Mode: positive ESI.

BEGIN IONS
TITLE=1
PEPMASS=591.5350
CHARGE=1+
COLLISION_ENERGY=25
81.071 22 C6H9+
83.086 22 C6H11+
85.102 15 C6H13+
93.070 2 C7H9+
95.086 38 C7H11+
97.102 21 C7H13+
99.118 2 C7H15+
109.102 22 C8H13+
111.117 8 C8H15+
121.101 11 C9H13+
123.117 9 C9H15+
135.117 8 C10H15+
137.133 6 C10H17+
149.133 3 C11H17+
151.148 3 C11H19+
165.164 3
239.237 4
248.894 2
261.257 3
265.254 5 C18H33O+
279.269 4
403.257 2
583.843 2
591.534 100 precursor
END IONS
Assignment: The ion is C38H71O4+. Likely class: Glycerolipids. (p = 1.00). Elutes at 16.7 min.

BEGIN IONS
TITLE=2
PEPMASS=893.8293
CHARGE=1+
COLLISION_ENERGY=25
81.071 40 C6H9+
83.086 32 C6H11+
85.102 26 C6H13+
95.086 37 C7H11+
96.089 12
97.102 32 C7H13+
98.105 12
102.128 57 C6H16N+
109.102 28 C8H13+
111.117 10 C8H15+
121.101 13 C9H13+
123.117 7 C9H15+
135.117 10 C10H15+
136.120 10
137.132 7 C10H17+
265.251 8
266.256 8
267.259 9
577.516 8
578.519 22
579.526 41
580.526 23
589.511 7
590.521 12
591.526 26 C37H69NO4+•
592.537 61
593.542 100
594.545 61
604.534 8
605.543 17
606.555 25
607.553 19
608.557 15
618.550 16
619.559 37
620.561 33
END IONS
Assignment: The ion is C55H109N2O6+. This ion alone may not settle the call. (p = 0.97). Elutes at 16.7 min.

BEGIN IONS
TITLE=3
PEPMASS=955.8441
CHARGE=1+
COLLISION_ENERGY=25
79.055 15 C6H7+
81.071 65 C6H9+
82.074 22
83.086 33 C6H11+
85.102 35 C6H13+
91.055 16 C7H7+
93.070 30 C7H9+
95.086 82 C7H11+
96.089 36
97.102 30 C7H13+
107.086 24 C8H11+
109.102 44 C8H13+
110.105 21
119.086 24 C9H11+
121.102 30 C9H13+
123.117 28 C9H15+
131.086 15 C10H11+
135.117 28 C10H15+
136.121 16
145.101 19 C11H13+
149.133 17 C11H17+
150.137 14
265.253 19
266.256 17
341.285 17 C24H37O+
342.287 37
343.291 14
577.516 20 C32H69N2O6+
578.524 59
579.529 100 C39H67N2O+
580.526 56
654.552 36
655.556 54 C42H73NO4+•
656.561 42
681.570 39 C44H75NO4+•
682.574 33
END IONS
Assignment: The ion is C60H111N2O6+. This ion alone may not settle the call. (p = 0.96). Elutes at 16.5 min.

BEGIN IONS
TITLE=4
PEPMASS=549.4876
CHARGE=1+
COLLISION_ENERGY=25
79.055 3 C6H7+
81.071 30 C6H9+
83.086 21 C6H11+
85.102 15 C6H13+
93.070 5 C7H9+
95.086 40 C7H11+
97.102 17 C7H13+
99.081 2 C6H11O+
107.086 4 C8H11+
109.102 23 C8H13+
111.117 9 C8H15+
121.102 11 C9H13+
123.117 13 C9H15+
125.133 2 C9H17+
135.117 12 C10H15+
137.133 7 C10H17+
139.112 2 C9H15O+
149.132 5 C11H17+
151.148 3 C11H19+
163.148 2 C12H19+
165.164 2 C12H21+
211.206 10 C14H27O+
219.211 2
237.221 4
239.237 4
247.242 3
265.253 7 C18H33O+
549.488 100 precursor
END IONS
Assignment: The ion is C35H65O4+. Likely class: Glycerolipids. (p = 1.00). Elutes at 16.3 min.

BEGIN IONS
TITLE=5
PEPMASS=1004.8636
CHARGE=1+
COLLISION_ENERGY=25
79.055 19 C6H7+
81.071 80 C6H9+
83.086 36 C6H11+
91.055 28 C7H7+
93.070 43 C7H9+
95.086 100 C7H11+
97.102 27 C7H13+
105.070 19 C8H9+
107.086 30 C8H11+
109.102 61 C8H13+
111.117 18 C8H15+
117.070 17 C9H9+
119.086 25 C9H11+
121.101 49 C9H13+
123.117 22 C9H15+
131.086 34 C10H11+
133.102 23 C10H13+
135.117 34 C10H15+
145.101 24 C11H13+
147.117 17 C11H15+
159.117 22 C12H15+
163.148 13
171.117 16
173.132 13 C13H17+
265.251 17
339.290 25
341.284 15
601.519 20
603.534 48
627.532 14
629.554 43 C41H73O4+
677.553 13 C45H73O4+
679.567 19
681.579 22
705.582 71
731.595 13
END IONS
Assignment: Lipid: TG 62:8 (C65H110O6, [M+NH4]+). Elutes at 16.5 min.

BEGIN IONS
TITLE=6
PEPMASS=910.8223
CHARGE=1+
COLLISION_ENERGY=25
81.071 21 C6H9+
83.012 7
83.086 31 C6H11+
85.102 100 C6H13+
88.113 9
93.070 8 C7H9+
95.086 28 C7H11+
97.102 11 C7H13+
99.117 14 C7H15+
107.086 10 C8H11+
109.102 15 C8H13+
111.117 17 C8H15+
113.133 7 C8H17+
119.086 7 C9H11+
121.102 14 C9H13+
131.086 10 C10H11+
135.117 8 C10H15+
145.102 11 C11H13+
155.180 9 C11H23+
161.134 9 C12H17+
163.148 7
173.132 9 C13H17+
182.186 7
201.164 11 C15H21+
203.180 8 C15H23+
275.958 7
313.251 13
339.291 7 C21H39O3+
505.076 8
537.526 13 C35H69O3+
563.540 89
589.553 13
611.539 45
625.510 9
637.554 9
651.532 19
END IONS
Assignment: Ion C59H108NO5+, likely [M+NH4]+ of C59H104O5; structure open. (p = 0.97). Elutes at 16.7 min.

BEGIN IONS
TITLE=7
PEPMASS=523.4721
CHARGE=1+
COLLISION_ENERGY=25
81.071 25 C6H9+
83.086 16 C6H11+
85.102 27 C6H13+
95.086 42 C7H11+
97.102 10 C7H13+
99.117 2 C7H15+
109.102 29 C8H13+
111.117 7 C8H15+
123.117 14 C9H15+
125.133 4 C9H17+
137.133 7 C10H17+
151.148 3 C11H19+
207.211 3 C15H27+
211.205 2
225.221 23
243.232 2 C15H31O2+
523.473 100 precursor
END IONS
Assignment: Tentative composition C33H63O4+. (p = 0.66). Elutes at 16.3 min.

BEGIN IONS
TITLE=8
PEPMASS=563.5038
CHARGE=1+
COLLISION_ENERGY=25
81.070 34 C6H9+
83.086 32 C6H11+
85.102 18 C6H13+
95.086 39 C7H11+
97.102 23 C7H13+
109.102 23 C8H13+
111.117 9 C8H15+
121.101 18 C9H13+
123.117 10 C9H15+
135.117 12 C10H15+
141.924 5
149.133 6 C11H17+
239.235 9
563.503 100 precursor
END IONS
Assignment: The ion is best explained as C36H67O4+. Elutes at 16.5 min.

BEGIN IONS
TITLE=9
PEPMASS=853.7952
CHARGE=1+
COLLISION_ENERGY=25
81.071 20 C6H9+
82.074 7
83.086 18 C6H11+
84.090 6
85.102 15 C6H13+
86.105 5
95.086 31 C7H11+
96.089 11
97.102 12 C7H13+
98.105 5
109.102 17 C8H13+
110.105 7
111.117 7 C8H15+
121.102 4 C9H13+
123.117 12 C9H15+
124.120 5
137.133 5 C10H17+
239.237 10 C16H31O+
240.240 11
241.244 5
265.252 5
266.256 6
550.493 5
551.499 13
552.506 40
553.511 67
554.513 49
577.522 8
578.523 49
579.526 100
580.529 84
607.558 7
608.558 9
END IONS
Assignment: The ion is C52H105N2O6+. This ion alone may not settle the call. (p = 0.95). Elutes at 16.6 min.

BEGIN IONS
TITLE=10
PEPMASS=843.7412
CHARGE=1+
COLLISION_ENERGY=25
81.071 2 C6H9+
83.086 3 C6H11+
85.102 2 C6H13+
95.086 3 C7H11+
97.102 2 C7H13+
109.102 2 C8H13+
111.117 2 C8H15+
123.118 2 C9H15+
126.933 1
202.893 1
239.238 1 C16H31O+
255.986 1
307.978 1
311.936 1
377.941 1
403.788 1
537.488 2 C32H66NaO4+
551.506 3 C35H67O4+
559.473 2 C34H64NaO4+
565.519 10 C34H70NaO4+
573.487 5 C35H66NaO4+
579.535 1 C35H72NaO4+
587.500 9
601.518 1
843.742 100 precursor
END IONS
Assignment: Ion C52H100NaO6+, likely [M+Na]+ of C52H100O6; structure open. Likely class: Glycerolipids. (p = 0.97). Elutes at 16.7 min.

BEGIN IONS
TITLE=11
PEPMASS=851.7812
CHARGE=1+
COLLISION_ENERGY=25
81.071 34 C6H9+
82.074 12
83.086 33 C6H11+
84.090 9
85.102 14 C6H13+
95.086 41 C7H11+
96.089 20
97.102 19 C7H13+
109.102 24 C8H13+
110.105 7
111.117 11 C8H15+
112.120 7
121.102 11 C9H13+
123.117 16 C9H15+
124.120 9
135.117 16 C10H15+
149.132 8 C11H17+
237.220 7
240.240 11
241.243 7
266.257 10
315.280 7 C21H35N2+
549.487 18 C30H65N2O6+
550.491 60
551.495 100
552.499 76
553.511 15
554.513 19
575.499 9
576.507 42
577.512 87
578.516 99 C36H68NO4+
579.526 68
580.530 54
605.540 13 C38H71NO4+•
606.542 22
END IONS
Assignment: The ion is C52H103N2O6+. This ion alone may not settle the call. (p = 0.97). Elutes at 16.3 min.

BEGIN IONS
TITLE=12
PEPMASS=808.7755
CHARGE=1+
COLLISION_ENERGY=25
81.071 9 C6H9+
83.086 19 C6H11+
85.102 91 C6H13+
95.086 13 C7H11+
97.102 19 C7H13+
99.117 16 C7H15+
109.102 9 C8H13+
111.117 8 C8H15+
113.133 7 C8H17+
121.101 5
123.117 4 C9H15+
127.148 5 C9H19+
141.164 7 C10H21+
155.179 4
237.221 5
281.283 5
509.494 42 C33H65O3+
521.450 6
523.468 6
535.510 100 C35H67O3+
537.526 63 C35H69O3+
549.488 44
563.540 64
END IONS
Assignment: Lipid TG O-48:1 (C51H98O5, [M+NH4]+), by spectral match. Class: ether triacylglycerol. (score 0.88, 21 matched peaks). Elutes at 16.8 min.

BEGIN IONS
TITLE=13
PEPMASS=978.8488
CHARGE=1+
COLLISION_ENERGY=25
79.055 10 C6H7+
81.071 39 C6H9+
83.086 25 C6H11+
91.055 9 C7H7+
93.071 19 C7H9+
95.086 47 C7H11+
97.102 21 C7H13+
105.070 8 C8H9+
107.086 15 C8H11+
109.102 25 C8H13+
111.117 11 C8H15+
117.070 7 C9H9+
119.086 11 C9H11+
121.102 28 C9H13+
123.117 11 C9H15+
131.086 15 C10H11+
133.101 8 C10H13+
135.117 26 C10H15+
145.102 10 C11H13+
147.117 9 C11H15+
149.133 13 C11H17+
159.117 9 C12H15+
161.133 6 C12H17+
163.148 7 C12H19+
171.117 5 C13H15+
173.132 7 C13H17+
175.148 6 C13H19+
187.148 5 C14H19+
201.164 5 C15H21+
247.242 9
265.253 25
339.292 13 C21H39O3+
341.284 26
397.311 7 C27H41O2+
603.535 88
679.566 100
END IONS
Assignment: triacylglycerol; TG 60:7; C63H108O6; [M+NH4]+. Elutes at 16.5 min.

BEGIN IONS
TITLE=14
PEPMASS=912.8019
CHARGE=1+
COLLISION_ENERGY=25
79.056 6 C6H7+
80.949 5
81.071 23 C6H9+
83.086 13 C6H11+
85.102 12 C6H13+
93.071 7 C7H9+
95.086 35 C7H11+
97.102 13 C7H13+
102.128 100
107.086 11 C8H11+
109.102 17 C8H13+
111.117 7 C8H15+
121.102 16 C9H13+
123.117 8 C9H15+
133.101 7 C10H13+
135.117 13 C10H15+
137.133 5 C10H17+
149.133 10 C11H17+
159.118 7 C12H15+
163.149 5 C12H19+
173.132 6
227.153 5
247.312 6
265.252 7
274.764 6
289.254 10 C20H33O+
339.291 11 C21H39O3+
466.486 5
521.656 5
589.519 35
599.503 13
603.530 10
613.519 44
615.534 14
627.532 31
827.707 8
END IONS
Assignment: The ion is C58H106NO6+. Likely class: Glycerolipids. (p = 0.98). Elutes at 16.2 min.

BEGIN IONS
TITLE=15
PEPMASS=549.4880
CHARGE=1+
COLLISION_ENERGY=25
81.071 27 C6H9+
83.086 17 C6H11+
85.066 4 C5H9O+
85.102 18 C6H13+
93.071 6 C7H9+
95.045 3
95.086 36 C7H11+
97.102 16 C7H13+
109.101 18 C8H13+
111.117 9 C8H15+
121.102 11 C9H13+
123.117 14 C9H15+
135.117 10 C10H15+
137.133 5 C10H17+
149.133 4 C11H17+
163.148 4
211.207 8 C14H27O+
237.221 4
239.238 5 C16H31O+
259.206 3 C18H27O+
265.253 6
313.274 3 C19H37O3+
404.353 3
456.991 3
549.487 100 precursor
END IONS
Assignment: The ion is C35H65O4+. Likely class: Glycerolipids. (p = 1.00). Elutes at 16.6 min.

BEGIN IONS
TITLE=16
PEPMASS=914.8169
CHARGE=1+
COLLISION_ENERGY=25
80.949 35
81.071 66 C6H9+
83.086 42 C6H11+
85.102 27 C6H13+
93.071 24 C7H9+
95.086 69 C7H11+
97.102 34 C7H13+
107.086 24 C8H11+
109.101 44 C8H13+
111.117 11 C8H15+
121.101 35 C9H13+
123.117 24 C9H15+
135.117 28 C10H15+
137.133 12 C10H17+
149.133 17 C11H17+
163.148 12 C12H19+
177.165 12 C13H21+
265.252 23
285.259 15 C21H33+
289.254 18 C20H33O+
303.270 16 C21H35O+
313.275 18 C19H37O3+
339.290 26 C21H39O3+
565.521 11 C36H69O4+
577.519 82
591.536 72 C38H71O4+
601.519 25
603.537 32 C39H71O4+
613.524 21
615.535 100
617.551 18
619.567 12
627.535 24
629.547 24
641.550 57
856.747 31
END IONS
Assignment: triacylglycerol; TG 55:4; C58H104O6; [M+NH4]+. Sum composition; the individual chains are not resolved. Elutes at 16.6 min.

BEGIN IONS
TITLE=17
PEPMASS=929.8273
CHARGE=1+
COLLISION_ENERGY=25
81.070 81 C6H9+
83.086 66 C6H11+
85.102 64 C6H13+
91.055 34 C7H7+
93.070 40 C7H9+
95.086 100 C7H11+
96.089 39
97.101 55 C7H13+
109.102 60 C8H13+
123.117 35 C9H15+
135.117 44 C10H15+
178.128 31
313.273 48
361.250 35 C21H33N2O3+
389.044 34
552.506 71
553.511 66 C37H65N2O+
606.539 70
655.554 86
656.556 100
735.378 37
END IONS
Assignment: The ion is C58H109N2O6+. This ion alone may not settle the call. (p = 0.97). Elutes at 16.5 min.

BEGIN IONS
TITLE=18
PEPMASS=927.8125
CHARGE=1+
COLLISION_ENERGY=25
81.071 76 C6H9+
83.086 59 C6H11+
84.089 23
85.102 19 C6H13+
91.055 20 C7H7+
93.070 35 C7H9+
95.086 100 C7H11+
96.089 38
97.102 36 C7H13+
107.086 21 C8H11+
109.101 54 C8H13+
110.105 21
115.886 18
117.070 28 C9H9+
121.101 46 C9H13+
132.089 20
135.117 42 C10H15+
147.117 21 C11H15+
149.133 20 C11H17+
173.132 19 C13H17+
203.179 19
266.253 17
296.244 21
339.288 26
448.753 21
578.520 50 C39H66N2O+•
579.527 97 C39H67N2O+
580.529 60
604.545 33 C39H72O4+•
605.537 48
606.544 27
626.521 36
627.522 61
628.524 78
653.539 46 C42H71NO4+•
654.546 33
END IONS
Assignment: The ion is C58H107N2O6+. This ion alone may not settle the call. (p = 0.97). Elutes at 16.2 min.

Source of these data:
Species: Homo sapiens
Instrument: Thermo Q Exactive Orbitrap
Genotype: STBD1 knockdown (shSTBD1)
Strain: RCC4
Material: renal cancer cells
Extract: methanol-chloroform lipid extraction
Method: positive ion mode
Medium: DMEM with 10% fetal bovine serum
Study: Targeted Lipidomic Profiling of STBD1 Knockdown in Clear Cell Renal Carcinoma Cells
